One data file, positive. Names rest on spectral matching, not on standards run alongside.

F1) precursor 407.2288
72.0811	47	C4H10N+
86.0966	858	C5H12N+
120.0808	272	C8H10N+
157.1337	999	C8H17N2O+
166.0863	354	C9H12NO2+
177.1022	194	C10H13N2O+
180.1022	32
185.1285	381	C9H17N2O2+
223.1078	418	C11H15N2O3+ (C9H16N2O2 lost)
242.1499	91	C11H20N3O3+ (C9H11NO2 lost)
346.1764	60	C18H24N3O4+ (C2H7NO lost)
Assignment: Likely formula C20H30N4O5 ([M+H]+, ion C20H31N4O5+). Confidence 1.00. It comes off at 3.0 min.
Structure candidates for C20H30N4O5 [M+H]+, most likely first: CC(C)CC(NC(=O)C(C)N)C(=O)NCC(=O)NC(Cc1ccccc1)C(=O)O (in silico), p=15%; not listed, p=85%

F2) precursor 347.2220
93.0699	192	C7H9+
107.0857	210	C8H11+
121.1012	265
125.0961	428	C8H13O+
133.1012	223
135.1168	213
145.1011	229
159.1168	377
171.0803	203	C12H11O+ (C9H20O3 lost)
173.0962	355	C12H13O+ (C9H18O3 lost)
173.1324	214
187.1117	796	C13H15O+ (C8H16O3 lost)
191.1067	266	C12H15O2+ (C9H16O2 lost)
205.1221	304	C13H17O2+ (C8H14O2 lost)
293.1901	524	C21H25O+ (3 H2O lost)
311.2005	876	C21H27O2+ (2 H2O lost)
329.2108	712	C21H29O3+ (H2O lost)
347.2217	999	precursor
Assignment: The ion is C21H31O4+. Confidence 1.00. It comes off at 3.0 min.
Structure candidates for C21H30O4 [M+H]+, most likely first: CC(=O)C1CCC2C3=CC(=O)C4CC(O)C(O)CC4(C)C3CCC12C, p=15%; CC(=O)C1CCC2C3CC(O)C4=CC(=O)CC(O)C4(C)C3CCC12C, p=7%; CC(=O)C1CCC2C3C(=O)C=C4CC(O)CCC4(C)C3C(O)CC12C, p=5%; not listed, p=73%

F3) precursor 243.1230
86.0965	88
99.0441	84	C5H7O2+ (C7H12O3 lost)
101.0598	215	C5H9O2+ (C7H10O3 lost)
119.0856	82	C9H11+ (C3H8O5 lost)
123.0805	56	C8H11O+ (C4H8O4 lost)
129.0547	173	C6H9O3+ (C6H10O2 lost)
133.1012	85
137.0959	56	C9H13O+ (C3H6O4 lost)
140.0163	60
147.0804	165	C10H11O+ (C2H8O4 lost)
151.1118	125	C10H15O+ (C2H4O4 lost)
161.0961	279	C11H13O+ (CH6O4 lost)
165.0911	97	C10H13O2+ (C2H6O3 lost)
179.1066	422	C11H15O2+ (CH2O2 + H2O lost)
183.1018	250	C10H15O3+ (C2H4O2 lost)
189.0911	137	C12H13O2+ (3 H2O lost)
207.1016	999	C12H15O3+ (2 H2O lost)
225.1109	115
Assignment: Likely formula C12H18O5 ([M+H]+, ion C12H19O5+). Confidence 0.83. It comes off at 2.9 min.

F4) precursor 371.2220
93.0699	39	C7H9+
109.0648	39	C7H9O+
123.0804	449	C8H11O+
125.0961	28	C8H13O+
137.0961	20	C9H13O+
147.0804	19	C10H11O+
159.0804	19	C11H11O+
161.0963	28	C11H13O+
173.0962	30	C12H13O+ (C11H18O3 lost)
187.1115	19	C13H15O+ (C10H16O3 lost)
201.1275	34	C14H17O+ (C9H14O3 lost)
215.1432	162	C15H19O+ (C8H12O3 lost)
231.1379	21	C15H19O2+ (C8H12O2 lost)
243.1382	26	C16H19O2+ (C7H12O2 lost)
247.1325	51	C15H19O3+ (C8H12O lost)
249.1485	30	C15H21O3+ (C8H10O lost)
353.2119	42	C23H29O3+ (H2O lost)
371.2219	999	precursor
Assignment: The ion is C23H31O4+. Confidence 0.99. It comes off at 3.0 min.

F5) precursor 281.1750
95.0855	428	C7H11+ (C9H14O4 lost)
97.0648	407	C6H9O+ (C10H16O3 lost)
99.0441	521	C5H7O2+ (C11H18O2 lost)
107.0856	424	C8H11+ (C8H14O4 lost)
109.0649	505	C7H9O+ (C9H16O3 lost)
111.0805	501	C7H11O+ (C9H14O3 lost)
119.0856	408	C9H11+ (C7H14O4 lost)
123.0804	421	C8H11O+ (C8H14O3 lost)
135.0804	587	C9H11O+ (C7H14O3 lost)
137.0961	440	C9H13O+ (C7H12O3 lost)
149.0961	443	C10H13O+ (C6H12O3 lost)
177.0909	642	C11H13O2+ (C5H12O2 lost)
179.1066	422	C11H15O2+ (C5H10O2 lost)
195.1016	520	C11H15O3+ (C5H10O lost)
245.1539	547	C16H21O2+ (2 H2O lost)
263.1270	627
263.1641	826	C16H23O3+ (H2O lost)
281.1746	999	precursor
Assignment: The ion is C16H25O4+. Confidence 0.99. It comes off at 2.9 min.

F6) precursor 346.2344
72.0811	155	C4H10N+
74.0603	89	C3H8NO+
86.0965	230	C5H12N+
101.0710	132	C4H9N2O+
128.1071	68	C7H14NO+
129.1022	48	C6H13N2O+
146.1176	285	C7H16NO2+
173.1285	999
187.1441	73	C9H19N2O2+ (C7H13NO3 lost)
201.1233	223	C9H17N2O3+ (C7H15NO2 lost)
Assignment: Likely formula C16H31N3O5 ([M+H]+, ion C16H32N3O5+). Confidence 0.98. It comes off at 2.9 min.

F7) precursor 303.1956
81.0701	43	C6H9+
93.0699	46	C7H9+
95.0855	76	C7H11+
105.0699	42	C8H9+ (C11H18O3 lost)
107.0855	58	C8H11+ (C11H16O3 lost)
133.1012	50
145.1012	91
147.0803	38	C10H11O+ (C9H16O2 lost)
147.1168	49
161.0961	53	C11H13O+ (C8H14O2 lost)
173.0961	220	C12H13O+ (C7H14O2 lost)
191.1066	212	C12H15O2+ (C7H12O lost)
209.1169	126	C12H17O3+ (C7H10 lost)
259.1078	46
267.1741	103	C19H23O+ (2 H2O lost)
285.1498	38
285.1846	410	C19H25O2+ (H2O lost)
303.1952	999	precursor
Assignment: The ion is C19H27O3+. Confidence 1.00. It comes off at 3.1 min.

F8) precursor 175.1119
81.0701	78	C6H9+ (C6H6O lost)
91.0543	88	C7H7+ (C5H8O lost)
93.0699	45	C7H9+ (C5H6O lost)
95.0855	53	C7H11+ (C5H4O lost)
105.0700	315	C8H9+ (C4H6O lost)
107.0855	43	C8H11+ (C4H4O lost)
119.0856	361	C9H11+ (C3H4O lost)
129.0699	54	C10H9+ (C2H6O lost)
131.0856	84
133.0649	61	C9H9O+ (C3H6 lost)
133.1012	305
142.0778	90	C11H10+•
145.1011	35
147.0805	78	C10H11O+ (C2H4 lost)
147.1169	187
157.1013	240	C12H13+ (H2O lost)
160.0884	70	C11H12O+•
175.1118	999	precursor
Assignment: The ion is C12H15O+. Confidence 1.00. It comes off at 2.8 min.

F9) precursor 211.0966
107.0855	31
119.0855	999	C9H11+ (C2H4O4 lost)
121.1011	191
147.0803	88	C10H11O+ (CH2O2 + H2O lost)
165.0910	506	C10H13O2+ (CH2O2 lost)
193.0858	157	C11H13O3+ (H2O lost)
211.0963	186	precursor
Assignment: Likely formula C11H14O4 ([M+H]+, ion C11H15O4+). Confidence 0.98. It comes off at 3.1 min.

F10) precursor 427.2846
69.0703	999	C5H9+
81.0701	157	C6H9+
97.0648	446	C6H9O+
99.0804	157	C6H11O+
109.1013	176	C8H13+
127.1118	149	C8H15O+
173.0962	207	C12H13O+
191.1066	235	C12H15O2+
249.1469	173
255.1743	184	C18H23O+ (C9H16O3 lost)
265.1592	151	C19H21O+ (C8H18O3 lost)
283.1693	255	C19H23O2+ (C8H16O2 lost)
301.1798	344	C19H25O3+ (C8H14O lost)
313.2161	193	C21H29O2+ (C6H10O2 lost)
331.2270	303	C21H31O3+ (C6H8O lost)
353.2113	234	C23H29O3+ (C4H10O lost)
409.2735	426	C27H37O3+ (H2O lost)
427.2840	660	precursor
Assignment: The ion is C27H39O4+. Class: Steroids and steroid derivatives. Possibly formed in the source. Confidence 0.99. It comes off at 3.0 min.

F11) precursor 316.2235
86.0965	999	C5H12N+
132.1019	132	C6H14NO2+ (C9H16N2O2 lost)
144.0808	59	C10H10N+ (C5H20N2O4 lost)
157.1337	471	C8H17N2O+ (C7H13NO3 lost)
185.1285	286	C9H17N2O2+ (C6H13NO2 lost)
203.1390	141	C9H19N2O3+ (C6H11NO lost)
Assignment: Likely formula C15H29N3O4 ([M+H]+, ion C15H30N3O4+). Confidence 1.00. It comes off at 2.7 min.
Structure candidates for C15H29N3O4 [M+H]+, most likely first: Leu-Ala-Leu, CC(C)CC(N)C(=O)NC(C)C(=O)NC(CC(C)C)C(=O)O, p=13%; not listed, p=87%

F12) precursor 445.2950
69.0702	257	C5H9+
81.0701	291	C6H9+
97.0648	150	C6H9O+
99.0805	319	C6H11O+
107.0856	95	C8H11+
123.0804	190	C8H11O+
125.0960	90	C8H13O+
165.1275	534	C11H17O+
173.0963	125	C12H13O+
249.1476	82	C15H21O3+ (C12H20O2 lost)
283.1695	138	C19H23O2+ (C8H18O3 lost)
301.1799	596	C19H25O3+ (C8H16O2 lost)
329.2108	90	C21H29O3+ (C6H12O2 lost)
331.2277	78	C21H31O3+ (C6H10O2 lost)
371.2218	999	C23H31O4+ (C4H10O lost)
409.2739	111	C27H37O3+ (2 H2O lost)
427.2845	329	C27H39O4+ (H2O lost)
445.2950	709	precursor
Assignment: The ion is C27H41O5+. Class: Steroids and steroid derivatives. Confidence 1.00. It comes off at 3.0 min.

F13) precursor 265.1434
72.0811	337
99.0441	185	C5H7O2+ (C10H14O2 lost)
107.0855	147	C8H11+ (C7H10O4 lost)
109.0649	150	C7H9O+ (C8H12O3 lost)
123.0804	131	C8H11O+ (C7H10O3 lost)
135.0804	139	C9H11O+ (C6H10O3 lost)
145.1011	141
149.0961	142	C10H13O+ (C5H8O3 lost)
159.1168	138
161.0961	131	C11H13O+ (C4H8O3 lost)
163.1117	163	C11H15O+ (C4H6O3 lost)
179.1066	146	C11H15O2+ (C4H6O2 lost)
187.1119	145	C13H15O+ (C2H6O3 lost)
201.1274	130	C14H17O+ (CH2O2 + H2O lost)
205.1223	215	C13H17O2+ (C2H4O2 lost)
229.1225	126	C15H17O2+ (2 H2O lost)
247.1329	339	C15H19O3+ (H2O lost)
265.1425	999	precursor
Assignment: The ion is C15H21O4+. Confidence 1.00. It comes off at 3.0 min.
Structure candidates, most likely first: artemisinin, CC1CCC2C(C)C(=O)OC3OC4(C)CCC1C32OO4 as [M+H-H2O]+, p=17%; 3-Deoxy-11,13-dihydroisosecotanapartholide, CC(=O)CCC1C(C)C(=O)OC1C1=C(C)CCC1=O as [M+H]+, p=3%; not listed, p=80%

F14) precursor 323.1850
81.0701	191	C6H9+
95.0491	166	C6H7O+
97.0648	204	C6H9O+
99.0441	234	C5H7O2+
101.0597	161	C5H9O2+
107.0856	170	C8H11+
109.0648	216	C7H9O+
111.0804	298	C7H11O+
121.0648	162	C8H9O+
123.0804	194	C8H11O+
135.0804	181	C9H11O+ (C9H16O4 lost)
149.0962	168	C10H13O+ (C8H14O4 lost)
161.0961	169	C11H13O+ (C7H14O4 lost)
179.1066	218	C11H15O2+ (C7H12O3 lost)
287.1642	211	C18H23O3+ (2 H2O lost)
305.1373	220
305.1748	432	C18H25O4+ (H2O lost)
323.1840	999	precursor
Assignment: The ion is C18H27O5+. Confidence 0.98. It comes off at 3.1 min.

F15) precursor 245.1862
55.0548	63	C4H7+ (C8H18N2O3 lost)
72.0811	999	C4H10N+ (C8H15NO3 lost)
86.0965	341	C5H12N+ (C7H13NO3 lost)
146.1176	631	C7H16NO2+ (C5H9NO lost)
245.1861	49	precursor
Assignment: Likely formula C12H24N2O3 ([M+H]+, ion C12H25N2O3+). Class: Carboxylic acids and derivatives. Confidence 1.00. It comes off at 2.7 min.

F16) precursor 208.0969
85.0285	45	C4H5O2+ (C7H9NO lost)
90.0550	879	C3H8NO2+ (C8H6O lost)
91.0543	999	C7H7+ (C4H7NO3 lost)
95.0856	87	C7H11+ (C4H3NO3 lost)
96.0888	100
108.0889	51
120.0807	47	C8H10N+ (C3H4O3 lost)
120.0891	74
122.1045	46
123.0805	90	C8H11O+ (C3H3NO2 lost)
124.0838	142
124.1201	56
148.0838	61
148.1203	65
150.0995	117
162.1359	108
166.1309	40
190.1309	114
Assignment: Likely formula C11H13NO3 ([M+H]+, ion C11H14NO3+). Confidence 0.99. It comes off at 2.7 min.
Structure candidates for C11H13NO3 [M+H]+, most likely first: phenylacetylalanine, CC(NC(=O)Cc1ccccc1)C(=O)O, p=35%; not listed, p=65%

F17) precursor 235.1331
81.0701	404	C6H9+ (C8H10O3 lost)
95.0855	378	C7H11+ (C7H8O3 lost)
105.0699	491	C8H9+ (C6H10O3 lost)
107.0855	450	C8H11+ (C6H8O3 lost)
119.0855	574	C9H11+ (C5H8O3 lost)
121.1011	394
133.1011	570
147.1168	481
149.0962	375	C10H13O+ (C4H6O2 lost)
157.1013	454	C12H13+ (C2H6O3 lost)
159.1169	451
161.1325	388
175.1118	782	C12H15O+ (C2H4O2 lost)
175.1481	555
177.1274	441	C12H17O+ (C2H2O2 lost)
217.1230	440	C14H17O2+ (H2O lost)
217.1585	601
235.1328	999	precursor
Assignment: The ion is C14H19O3+. Confidence 1.00. It comes off at 2.8 min.

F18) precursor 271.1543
69.0339	236	C4H5O+
71.0494	160	C4H7O+
81.0700	216	C6H9+ (C8H14O5 lost)
95.0855	219	C7H11+ (C7H12O5 lost)
99.0441	299	C5H7O2+ (C9H16O3 lost)
107.0856	171	C8H11+ (C6H12O5 lost)
109.0650	164	C7H9O+ (C7H14O4 lost)
109.1011	156	C8H13+ (C6H10O5 lost)
123.0804	153	C8H11O+ (C6H12O4 lost)
125.0961	999	C8H13O+ (C6H10O4 lost)
133.1012	191
135.0805	200	C9H11O+ (C5H12O4 lost)
147.1168	161
159.0804	194	C11H11O+ (C3H12O4 lost)
193.1225	224	C12H17O2+ (C2H6O3 lost)
217.1224	198	C14H17O2+ (3 H2O lost)
235.1331	241	C14H19O3+ (2 H2O lost)
253.1399	161
Assignment: The ion is C14H23O5+. Confidence 0.97. It comes off at 2.8 min.

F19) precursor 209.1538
71.0495	170	C4H7O+ (C9H14O lost)
79.0544	145	C6H7+ (C7H14O2 lost)
83.0493	180	C5H7O+ (C8H14O lost)
93.0699	231	C7H9+ (C6H12O2 lost)
105.0699	152	C8H9+ (C5H12O2 lost)
107.0855	354	C8H11+ (C5H10O2 lost)
121.0648	178	C8H9O+ (C5H12O lost)
121.1012	345
125.0598	153	C7H9O2+ (C6H12 lost)
125.0961	332	C8H13O+ (C5H8O lost)
131.0855	579
145.1012	406
149.0962	999	C10H13O+ (C3H8O lost)
151.1118	172	C10H15O+ (C3H6O lost)
163.1118	432	C11H15O+ (C2H6O lost)
191.1066	598
191.1429	168	C13H19O+ (H2O lost)
209.1530	324	precursor
Assignment: The ion is C13H21O2+. Confidence 1.00. It comes off at 2.6 min.

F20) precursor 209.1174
69.0702	160	C5H9+ (C7H8O3 lost)
71.0495	223	C4H7O+ (C8H10O2 lost)
79.0544	190	C6H7+ (C6H10O3 lost)
93.0699	272	C7H9+ (C5H8O3 lost)
95.0492	179	C6H7O+ (C6H10O2 lost)
105.0699	189	C8H9+ (C4H8O3 lost)
107.0855	401	C8H11+ (C4H6O3 lost)
109.0648	124	C7H9O+ (C5H8O2 lost)
119.0856	153	C9H11+ (C3H6O3 lost)
121.0648	321	C8H9O+ (C4H8O2 lost)
121.1012	340
131.0855	865
145.1012	497
149.0961	999	C10H13O+ (C2H4O2 lost)
153.0546	153	C8H9O3+ (C4H8 lost)
163.1118	514	C11H15O+ (CH2O2 lost)
191.1066	565	C12H15O2+ (H2O lost)
209.1172	984	precursor
Assignment: The ion is C12H17O3+. Confidence 1.00. It comes off at 2.5 min.

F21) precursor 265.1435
99.0441	192	C5H7O2+ (C10H14O2 lost)
109.0648	148	C7H9O+ (C8H12O3 lost)
119.0856	144	C9H11+ (C6H10O4 lost)
121.0648	154	C8H9O+ (C7H12O3 lost)
135.0440	355	C8H7O2+ (C7H14O2 lost)
145.1011	170
149.0961	146	C10H13O+ (C5H8O3 lost)
159.1170	194
161.0962	212	C11H13O+ (C4H8O3 lost)
187.1118	202	C13H15O+ (C2H6O3 lost)
189.0910	288	C12H13O2+ (C3H8O2 lost)
201.1273	181	C14H17O+ (CH2O2 + H2O lost)
205.1198	212
207.1015	163	C12H15O3+ (C3H6O lost)
219.1379	178	C14H19O2+ (CH2O2 lost)
229.1224	164	C15H17O2+ (2 H2O lost)
247.1329	330	C15H19O3+ (H2O lost)
265.1423	999	precursor
Assignment: Level 4: C15H21O4+. It comes off at 2.6 min.

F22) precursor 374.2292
72.0811	372	C4H10N+
84.0445	106	C4H6NO+
86.0965	999	C5H12N+
102.0549	142	C4H8NO2+
132.1019	53	C6H14NO2+
138.0916	67	C8H12NO+
146.1176	975	C7H16NO2+
155.1180	33
156.1019	88	C8H14NO2+
183.1128	572	C9H15N2O2+ (C8H17NO4 lost)
201.1234	664	C9H17N2O3+ (C8H15NO3 lost)
211.1077	117	C10H15N2O3+ (C7H17NO3 lost)
215.1394	103	C10H19N2O3+ (C7H13NO3 lost)
229.1184	127	C10H17N2O4+ (C7H15NO2 lost)
243.1342	128	C11H19N2O4+ (C6H13NO2 lost)
Assignment: Likely formula C17H31N3O6 ([M+H]+, ion C17H32N3O6+). Confidence 1.00. It comes off at 3.0 min.

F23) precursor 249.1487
107.0855	176	C8H11+ (C7H10O3 lost)
109.0648	146	C7H9O+ (C8H12O2 lost)
119.0855	158	C9H11+ (C6H10O3 lost)
133.1013	141
135.0804	170	C9H11O+ (C6H10O2 lost)
145.1012	197
149.0961	147	C10H13O+ (C5H8O2 lost)
161.0961	180	C11H13O+ (C4H8O2 lost)
163.1118	180	C11H15O+ (C4H6O2 lost)
171.1169	180	C13H15+ (C2H6O3 lost)
173.0961	152	C12H13O+ (C3H8O2 lost)
185.1325	148	C14H17+ (CH2O2 + H2O lost)
189.1275	374	C13H17O+ (C2H4O2 lost)
191.1066	241	C12H15O2+ (C3H6O lost)
203.1432	188	C14H19O+ (CH2O2 lost)
213.1275	159	C15H17O+ (2 H2O lost)
231.1380	421	C15H19O2+ (H2O lost)
249.1485	999	precursor
Assignment: The ion is C15H21O3+. Confidence 1.00. It comes off at 2.9 min.

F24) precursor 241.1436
85.0650	185	C5H9O+ (C8H12O3 lost)
97.0649	629	C6H9O+ (C7H12O3 lost)
99.0441	246	C5H7O2+ (C8H14O2 lost)
101.0598	240	C5H9O2+ (C8H12O2 lost)
107.0856	176	C8H11+ (C5H10O4 lost)
111.0805	315	C7H11O+ (C6H10O3 lost)
125.0597	156	C7H9O2+ (C6H12O2 lost)
135.0806	172	C9H11O+ (C4H10O3 lost)
139.0754	176	C8H11O2+ (C5H10O2 lost)
145.1012	179
159.1169	151
163.1118	216	C11H15O+ (C2H6O3 lost)
177.1275	221	C12H17O+ (CH2O2 + H2O lost)
181.0863	165	C10H13O3+ (C3H8O lost)
181.1222	550	C11H17O2+ (C2H4O2 lost)
205.1223	383	C13H17O2+ (2 H2O lost)
223.1328	999	C13H19O3+ (H2O lost)
241.1421	540	precursor
Assignment: Likely formula C13H20O4 ([M+H]+, ion C13H21O4+). Confidence 0.74. It comes off at 2.5 min.

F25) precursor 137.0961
55.0547	20	C4H7+ (C5H6O lost)
57.0704	14
67.0546	263	C5H7+ (C4H6O lost)
79.0545	38	C6H7+ (C3H6O lost)
81.0337	20	C5H5O+ (C4H8 lost)
81.0701	185	C6H9+ (C3H4O lost)
91.0542	61	C7H7+ (C2H6O lost)
93.0699	52	C7H9+ (C2H4O lost)
95.0492	50	C6H7O+ (C3H6 lost)
95.0855	185	C7H11+ (C2H2O lost)
107.0492	21	C7H7O+ (C2H6 lost)
107.0855	22	C8H11+ (CH2O lost)
109.0648	63	C7H9O+ (C2H4 lost)
109.1012	419	C8H13+ (CO lost)
119.0856	84	C9H11+ (H2O lost)
121.0648	21	C8H9O+ (CH4 lost)
122.0726	236	C8H10O+•
137.0961	999	precursor
Assignment: The ion is C9H13O+. Confidence 1.00. It comes off at 3.0 min.

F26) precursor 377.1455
57.0340	86	C3H5O+
69.0338	132	C4H5O+
71.0495	50	C4H7O+
75.0443	35	C3H7O2+
81.0337	43	C5H5O+
99.0441	86	C5H7O2+
172.0869	97	C10H10N3+
200.0818	43	C11H10N3O+ (C6H11NO5 lost)
216.0769	64	C11H10N3O2+ (C6H11NO4 lost)
243.0878	999	C12H11N4O2+ from *n1c2nc(=O)[nH]c(=O)c-2nc2cc(C)c(C)cc21
359.1353	50	C17H19N4O5+ (H2O lost)
377.1457	854	precursor
Assignment: [M+H]+ of Riboflavin (C17H20N4O6); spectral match. C(O)(Cn1c2nc(=O)[nH]c(=O)c-2nc2cc(C)c(C)cc21)C(O)C(O)CO. It comes off at 2.5 min.

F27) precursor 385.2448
70.0655	116	C4H8N+
72.0811	668	C4H10N+
85.0286	146	C4H5O2+
86.0965	999	C5H12N+
116.0706	763	C5H10NO2+
123.0805	120	C8H11O+
129.1021	188	C6H13N2O+
143.1180	342	C7H15N2O+
157.0972	159	C7H13N2O2+
171.1129	340	C8H15N2O2+
205.1228	153	C13H17O2+ (C5H16N4O3 lost)
215.1394	121	C10H19N2O3+ (C8H14N2O2 lost)
225.1598	112	C12H21N2O2+ (C6H12N2O3 lost)
229.1542	116	C11H21N2O3+ (C7H12N2O2 lost)
270.1816	191	C13H24N3O3+ (C5H9NO2 lost)
321.0881	86
349.0828	107
367.2128	130
Assignment: Likely formula C18H32N4O5 ([M+H]+, ion C18H33N4O5+). Confidence 0.94. It comes off at 2.7 min.

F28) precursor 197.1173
83.0493	41	C5H7O+ (C6H10O2 lost)
91.0542	41	C7H7+ (C4H10O3 lost)
93.0699	127	C7H9+ (C4H8O3 lost)
95.0492	43	C6H7O+ (C5H10O2 lost)
105.0699	68	C8H9+ (C3H8O3 lost)
107.0856	478	C8H11+ (C3H6O3 lost)
109.0648	50	C7H9O+ (C4H8O2 lost)
109.1012	63	C8H13+ (C3H4O3 lost)
113.0597	83	C6H9O2+ (C5H8O lost)
119.0855	54	C9H11+ (C2H6O3 lost)
121.0648	47	C8H9O+ (C3H8O2 lost)
133.1012	417
135.1168	519
137.0960	114	C9H13O+ (C2H4O2 lost)
151.1118	97	C10H15O+ (CH2O2 lost)
161.0961	326	C11H13O+ (2 H2O lost)
179.1066	999	C11H15O2+ (H2O lost)
197.1171	815	precursor
Assignment: Level 2: Loliolide | C11H16O3 | [M+H]+ | CC1(C)CC(O)CC2(C)OC(=O)C=C12. Class: Benzofurans. It comes off at 2.8 min.

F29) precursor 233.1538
81.0701	140	C6H9+ (C9H12O2 lost)
105.0699	197	C8H9+ (C7H12O2 lost)
119.0856	156	C9H11+ (C6H10O2 lost)
131.0856	202
133.1013	124
145.1012	319
147.1169	177
157.1013	139	C12H13+ (C3H8O2 lost)
159.1169	241
161.0962	121	C11H13O+ (C4H8O lost)
173.0962	247	C12H13O+ (C3H8O lost)
173.1325	276
175.1118	489	C12H15O+ (C3H6O lost)
187.1118	149	C13H15O+ (C2H6O lost)
187.1481	267	C14H19+ (CH2O2 lost)
191.1066	125	C12H15O2+ (C3H6 lost)
215.1431	350	C15H19O+ (H2O lost)
233.1536	999	precursor
Assignment: Precursor ion composition C15H21O2+; no structure assigned. It comes off at 2.7 min.

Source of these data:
Source given for the study: environmental samples
Acquired on: Q Exactive
Preparation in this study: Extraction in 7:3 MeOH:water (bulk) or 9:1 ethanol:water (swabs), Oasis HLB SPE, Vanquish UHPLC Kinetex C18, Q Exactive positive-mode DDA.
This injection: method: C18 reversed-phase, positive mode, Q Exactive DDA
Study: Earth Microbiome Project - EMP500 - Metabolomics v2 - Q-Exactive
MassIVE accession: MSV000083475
